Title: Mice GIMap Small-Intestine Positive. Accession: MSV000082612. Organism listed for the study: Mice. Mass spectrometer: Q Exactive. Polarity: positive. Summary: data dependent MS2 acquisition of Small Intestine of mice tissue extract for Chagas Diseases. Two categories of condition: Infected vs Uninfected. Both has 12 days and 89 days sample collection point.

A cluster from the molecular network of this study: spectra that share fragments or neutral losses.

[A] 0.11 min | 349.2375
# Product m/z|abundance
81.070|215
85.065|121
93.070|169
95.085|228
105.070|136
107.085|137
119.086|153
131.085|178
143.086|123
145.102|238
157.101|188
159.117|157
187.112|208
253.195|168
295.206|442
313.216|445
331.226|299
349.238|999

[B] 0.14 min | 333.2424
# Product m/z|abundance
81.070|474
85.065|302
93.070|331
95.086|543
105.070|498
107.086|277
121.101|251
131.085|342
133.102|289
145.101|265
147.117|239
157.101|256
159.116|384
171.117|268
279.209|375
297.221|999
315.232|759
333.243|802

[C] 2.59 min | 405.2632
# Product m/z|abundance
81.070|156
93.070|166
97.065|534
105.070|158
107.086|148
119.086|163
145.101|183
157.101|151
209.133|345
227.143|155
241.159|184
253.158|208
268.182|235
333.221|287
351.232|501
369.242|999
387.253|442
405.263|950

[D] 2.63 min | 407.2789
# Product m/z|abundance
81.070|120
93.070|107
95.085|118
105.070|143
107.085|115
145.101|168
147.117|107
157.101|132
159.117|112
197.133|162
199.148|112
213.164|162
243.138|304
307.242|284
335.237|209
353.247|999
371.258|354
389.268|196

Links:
D = A +C3H6O (58.041)
D = C +H2 (2.016)
A = B +O (15.995)

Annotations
D: [M+H]+, C24H38O5, CC(CCC(=O)O)C1CCC2C3C(O)CC4CC(O)CCC4(C)C3CC(=O)C12C, 3-alpha-7-beta-12-keto [level 2]. Belongs to Lipids and lipid-like molecules > Steroids and steroid derivatives.
A: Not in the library, but it fragments like Alfaxalone (CC(=O)C1CCC2C3CCC4CC(O)CCC4(C)C3C(=O)CC12C) offset by +15.9949 = +O. So [M+H]+ of C21H32O4. The formula is firmer than the structure.
C: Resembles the [M+H-H2O]+ spectrum of cholic acid (CC(CCC(=O)O)C1CCC2C3C(O)CC4CC(O)CCC4(C)C3CC(O)C12C, m/z 391.2843); the precursor differs by +O -H2. Ion formula C24H37O5+. Treat the relationship as a lead only.
B: Likely formula C21H32O3 ([M+H]+, ion C21H33O3+).
